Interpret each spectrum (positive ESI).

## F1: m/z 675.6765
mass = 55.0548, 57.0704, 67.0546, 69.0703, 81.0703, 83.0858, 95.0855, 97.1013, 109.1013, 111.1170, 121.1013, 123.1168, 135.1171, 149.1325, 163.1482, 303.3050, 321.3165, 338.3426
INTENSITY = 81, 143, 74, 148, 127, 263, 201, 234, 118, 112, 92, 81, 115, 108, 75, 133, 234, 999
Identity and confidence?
Composition C44H87N2O2+; not identified further. tR 11.7 min.

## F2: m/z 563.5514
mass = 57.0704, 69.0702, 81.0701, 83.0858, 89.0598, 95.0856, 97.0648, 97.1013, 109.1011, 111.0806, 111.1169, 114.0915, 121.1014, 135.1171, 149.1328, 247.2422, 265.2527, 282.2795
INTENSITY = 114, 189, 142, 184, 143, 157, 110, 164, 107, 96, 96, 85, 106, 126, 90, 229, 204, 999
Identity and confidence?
Composition C36H71N2O2+; not identified further. tR 11.0 min.

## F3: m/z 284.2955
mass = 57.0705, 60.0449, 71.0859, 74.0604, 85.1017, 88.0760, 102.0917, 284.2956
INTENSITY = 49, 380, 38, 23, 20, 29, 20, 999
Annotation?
Ion C18H38NO+, likely [M+H]+ of C18H37NO; structure open. tR 11.2 min.
Possible structures for C18H37NO [M+H]+ (probability): N-hexadecylacetamide, CCCCCCCCCCCCCCCCNC(C)=O, p=40% | none of these, p=60%

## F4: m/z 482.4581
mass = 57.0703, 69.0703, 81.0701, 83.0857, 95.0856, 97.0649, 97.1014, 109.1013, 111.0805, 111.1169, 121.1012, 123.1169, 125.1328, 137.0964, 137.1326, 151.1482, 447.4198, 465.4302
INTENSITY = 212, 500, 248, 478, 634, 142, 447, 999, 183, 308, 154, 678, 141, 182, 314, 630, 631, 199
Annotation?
Ion C30H60NO3+, likely [M+NH4]+ of C30H56O3; structure open. tR 11.8 min.

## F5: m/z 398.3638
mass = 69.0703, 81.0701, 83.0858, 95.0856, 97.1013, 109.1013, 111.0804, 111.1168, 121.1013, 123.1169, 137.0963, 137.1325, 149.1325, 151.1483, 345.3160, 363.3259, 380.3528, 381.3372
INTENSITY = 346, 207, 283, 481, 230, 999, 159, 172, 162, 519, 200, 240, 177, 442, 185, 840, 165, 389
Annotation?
Ion C24H48NO3+, likely [M+NH4]+ of C24H44O3; structure open. tR 11.2 min.

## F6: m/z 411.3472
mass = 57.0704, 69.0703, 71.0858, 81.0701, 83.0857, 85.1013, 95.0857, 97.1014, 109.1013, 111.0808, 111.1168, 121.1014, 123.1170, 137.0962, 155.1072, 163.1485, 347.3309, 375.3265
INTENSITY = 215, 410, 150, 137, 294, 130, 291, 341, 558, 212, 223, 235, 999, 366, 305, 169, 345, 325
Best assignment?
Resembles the [M+H]+ spectrum of tCFA15 (CC1=C(CCCCCCCCCCCCCCCO)C(C)(C)CCC1=O, m/z 365.3414); the precursor differs by +CH2O2. So [M+H]+ of C25H46O4. Treat the relationship as a lead only. tR 11.0 min.

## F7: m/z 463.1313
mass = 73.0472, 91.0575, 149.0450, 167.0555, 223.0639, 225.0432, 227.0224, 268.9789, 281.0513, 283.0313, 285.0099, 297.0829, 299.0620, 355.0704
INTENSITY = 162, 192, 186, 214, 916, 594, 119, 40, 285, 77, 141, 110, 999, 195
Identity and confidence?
C23H25F3N2O5S, [M+H-2H2O]+, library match (level 2). SMILES CC1CN(c2ccc(OC(F)(F)F)cc2)CC(C)N1S(=O)(=O)c1cccc2c1CC(C(=O)O)C2. tR 10.9 min.

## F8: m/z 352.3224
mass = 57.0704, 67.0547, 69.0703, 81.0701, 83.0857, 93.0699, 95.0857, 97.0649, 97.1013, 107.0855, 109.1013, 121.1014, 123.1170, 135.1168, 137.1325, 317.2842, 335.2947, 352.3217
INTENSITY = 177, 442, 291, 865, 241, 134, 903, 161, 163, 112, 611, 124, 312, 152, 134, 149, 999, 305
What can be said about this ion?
Composition C22H42NO2+; not identified further. tR 10.9 min.

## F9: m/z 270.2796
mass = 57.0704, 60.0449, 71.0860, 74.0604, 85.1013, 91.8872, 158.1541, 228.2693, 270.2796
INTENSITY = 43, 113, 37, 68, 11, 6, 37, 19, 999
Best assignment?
Ion C17H36NO+, likely [M+H]+ of C17H35NO; structure open. tR 11.1 min.
Possible structures for C17H35NO [M+H]+ (probability): N-pentadecylacetamide, CCCCCCCCCCCCCCCNC(C)=O, p=8% | Capsi-amide, CC(=O)NCCCCCCCCCCCCC(C)C, p=4% | none of these, p=88%

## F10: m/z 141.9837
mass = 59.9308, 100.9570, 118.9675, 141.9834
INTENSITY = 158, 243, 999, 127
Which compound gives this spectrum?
Unassigned. tR 13.7 min.

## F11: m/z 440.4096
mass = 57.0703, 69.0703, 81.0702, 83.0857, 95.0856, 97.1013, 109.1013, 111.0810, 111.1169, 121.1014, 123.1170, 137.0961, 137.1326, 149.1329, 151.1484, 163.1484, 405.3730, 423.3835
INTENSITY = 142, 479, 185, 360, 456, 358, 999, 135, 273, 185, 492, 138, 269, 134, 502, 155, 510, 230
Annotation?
Ion C27H54NO3+, likely [M+NH4]+ of C27H50O3; structure open. tR 11.5 min.

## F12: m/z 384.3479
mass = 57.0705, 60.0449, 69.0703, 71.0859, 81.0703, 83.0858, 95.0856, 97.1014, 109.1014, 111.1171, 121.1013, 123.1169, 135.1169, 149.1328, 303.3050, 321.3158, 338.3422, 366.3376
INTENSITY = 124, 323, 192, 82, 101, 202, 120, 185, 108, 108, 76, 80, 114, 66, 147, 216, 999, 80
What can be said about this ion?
Ion C23H46NO3+, likely [M+H]+ of C23H45NO3; structure open. tR 11.3 min.

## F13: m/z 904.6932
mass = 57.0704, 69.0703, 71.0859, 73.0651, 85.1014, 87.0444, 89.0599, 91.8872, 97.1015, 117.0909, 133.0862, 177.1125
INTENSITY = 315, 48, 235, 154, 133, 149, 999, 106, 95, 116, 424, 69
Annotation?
Ion C46H98NO15+, likely [M+NH4]+ of C46H94O15; structure open. tR 11.6 min.
Possible structures for C46H94O15 [M+NH4]+ (probability): CCCCCCCCCCCCCCCCCCOCCOCCOCCOCCOCCOCCOCCOCCOCCOCCOCCOCCOCCOCCO, p=49% | none of these, p=51%

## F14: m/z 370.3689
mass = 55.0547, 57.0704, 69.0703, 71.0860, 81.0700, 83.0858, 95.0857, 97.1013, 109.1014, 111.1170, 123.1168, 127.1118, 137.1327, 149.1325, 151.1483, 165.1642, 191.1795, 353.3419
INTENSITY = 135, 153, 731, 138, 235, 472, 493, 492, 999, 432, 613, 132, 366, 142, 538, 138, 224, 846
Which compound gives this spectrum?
Ion C23H48NO2+, likely [M+NH4]+ of C23H44O2; structure open. tR 11.4 min.

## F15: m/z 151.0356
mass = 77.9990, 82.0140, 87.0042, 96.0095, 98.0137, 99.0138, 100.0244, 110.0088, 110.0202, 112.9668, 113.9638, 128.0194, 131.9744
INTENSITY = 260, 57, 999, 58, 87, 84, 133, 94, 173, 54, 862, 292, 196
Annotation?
Unknown. tR 13.8 min.

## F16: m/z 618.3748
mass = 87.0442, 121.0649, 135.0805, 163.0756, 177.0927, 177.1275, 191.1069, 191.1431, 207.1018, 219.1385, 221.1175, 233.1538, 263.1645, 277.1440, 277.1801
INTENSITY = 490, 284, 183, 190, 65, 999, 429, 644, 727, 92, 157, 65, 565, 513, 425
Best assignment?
Not annotated. tR 11.1 min.

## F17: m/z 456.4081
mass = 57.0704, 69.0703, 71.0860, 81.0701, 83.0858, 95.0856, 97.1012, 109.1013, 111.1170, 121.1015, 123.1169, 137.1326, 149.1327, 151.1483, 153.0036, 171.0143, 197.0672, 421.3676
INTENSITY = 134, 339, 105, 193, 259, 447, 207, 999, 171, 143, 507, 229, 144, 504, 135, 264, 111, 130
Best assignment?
Ion C27H54NO4+, likely [M+NH4]+ of C27H50O4; structure open. tR 11.3 min.

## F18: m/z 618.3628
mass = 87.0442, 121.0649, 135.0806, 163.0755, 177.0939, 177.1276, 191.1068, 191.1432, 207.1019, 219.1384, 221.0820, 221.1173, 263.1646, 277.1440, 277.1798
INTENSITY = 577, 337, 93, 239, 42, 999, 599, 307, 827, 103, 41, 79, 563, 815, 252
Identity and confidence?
Ion C34H52NO9+, likely [M+NH4]+ of C34H48O9; structure open. tR 11.0 min.

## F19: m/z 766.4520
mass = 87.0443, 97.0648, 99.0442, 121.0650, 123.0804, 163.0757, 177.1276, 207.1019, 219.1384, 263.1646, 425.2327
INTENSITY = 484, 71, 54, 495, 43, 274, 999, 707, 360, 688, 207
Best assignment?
Not annotated. tR 11.1 min.

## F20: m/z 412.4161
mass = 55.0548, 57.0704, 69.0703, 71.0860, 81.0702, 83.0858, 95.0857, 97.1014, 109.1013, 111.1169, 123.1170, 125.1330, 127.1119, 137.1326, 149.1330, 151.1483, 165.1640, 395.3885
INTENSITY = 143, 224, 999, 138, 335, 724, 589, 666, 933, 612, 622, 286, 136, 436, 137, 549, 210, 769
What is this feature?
Ion C26H54NO2+, likely [M+NH4]+ of C26H50O2; structure open. tR 11.7 min.

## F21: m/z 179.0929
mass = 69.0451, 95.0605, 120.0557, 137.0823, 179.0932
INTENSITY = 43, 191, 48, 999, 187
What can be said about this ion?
Ion C8H11N4O+, likely [M+H]+ of C8H10N4O; structure open. tR 15.0 min.

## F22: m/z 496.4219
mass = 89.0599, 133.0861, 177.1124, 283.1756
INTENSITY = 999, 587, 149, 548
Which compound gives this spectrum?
Ion C26H58NO7+, likely [M+NH4]+ of C26H54O7; structure open. tR 11.0 min.
Possible structures for C26H54O7 [M+NH4]+ (probability): 3,6,9,12,15,18-Hexaoxadotriacontan-1-ol, CCCCCCCCCCCCCCOCCOCCOCCOCCOCCOCCO, p=30% | CCCCCCCCCCCCC(C)OCCOCCOCCOCCOCCOCCO (in silico), p=7% | none of these, p=63%

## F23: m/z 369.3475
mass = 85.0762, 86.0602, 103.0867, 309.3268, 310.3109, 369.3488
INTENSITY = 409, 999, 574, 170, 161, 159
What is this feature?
Ion C22H45N2O2+, likely [M+H]+ of C22H44N2O2; structure open. tR 11.0 min.
Possible structures for C22H44N2O2 [M+H]+ (probability): CCCCCCCCCCCCCCCCCC(=O)NCCNC(C)=O (in silico), p=17% | none of these, p=83%

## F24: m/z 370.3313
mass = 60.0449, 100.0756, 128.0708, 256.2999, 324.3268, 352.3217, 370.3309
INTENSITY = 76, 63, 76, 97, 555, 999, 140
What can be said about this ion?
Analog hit: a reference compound | CCCCCCCCCCCCCCCCCNC(CO)C(=O)O | [M+H]+ | delta +26.0157 | +C2H2. Formula C22H43NO3, [M+H]+. Treat the relationship as a lead only. tR 11.2 min.

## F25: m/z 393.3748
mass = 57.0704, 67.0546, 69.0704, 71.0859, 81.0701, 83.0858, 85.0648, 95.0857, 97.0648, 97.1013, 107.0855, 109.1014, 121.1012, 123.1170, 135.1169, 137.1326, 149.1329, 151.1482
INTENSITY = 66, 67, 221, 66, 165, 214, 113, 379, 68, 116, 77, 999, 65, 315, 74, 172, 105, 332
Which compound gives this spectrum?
Composition C26H49O2+; not identified further. tR 11.3 min.

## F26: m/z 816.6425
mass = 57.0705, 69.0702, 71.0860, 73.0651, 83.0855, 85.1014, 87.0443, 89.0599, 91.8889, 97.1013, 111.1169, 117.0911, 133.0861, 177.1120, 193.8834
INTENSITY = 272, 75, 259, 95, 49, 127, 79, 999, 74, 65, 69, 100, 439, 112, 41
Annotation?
Ion C42H90NO13+, likely [M+NH4]+ of C42H86O13; structure open. tR 11.7 min.
Possible structures for C42H86O13 [M+NH4]+ (probability): CCCCCCCCCCCCCCCCCCOCCOCCOCCOCCOCCOCCOCCOCCOCCOCCOCCOCCO, p=49% | none of these, p=51%

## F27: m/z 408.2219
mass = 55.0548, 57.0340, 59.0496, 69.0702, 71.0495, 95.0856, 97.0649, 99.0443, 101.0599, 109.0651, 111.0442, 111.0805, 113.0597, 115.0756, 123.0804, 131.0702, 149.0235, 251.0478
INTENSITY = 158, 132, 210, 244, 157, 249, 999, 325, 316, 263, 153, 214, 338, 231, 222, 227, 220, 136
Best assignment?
Ion C18H34NO9+, likely [M+NH4]+ of C18H30O9; structure open. tR 10.9 min.

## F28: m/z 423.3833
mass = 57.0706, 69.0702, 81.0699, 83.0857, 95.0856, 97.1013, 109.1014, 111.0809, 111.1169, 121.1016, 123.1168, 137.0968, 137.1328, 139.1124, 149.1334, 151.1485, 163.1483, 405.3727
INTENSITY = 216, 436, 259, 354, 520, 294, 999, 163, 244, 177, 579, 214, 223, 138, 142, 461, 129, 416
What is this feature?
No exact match. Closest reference: MG 18:1 ([M+H-H2O]+ 339.2894), shifted by +84.0939 (+C6H12). That gives C27H51O3+. The link is tentative. tR 11.5 min.

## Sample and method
Acquired on: Q Exactive
Run type: blank
Dataset: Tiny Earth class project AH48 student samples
Tags: Tiny Earth, AH 48, student experiment
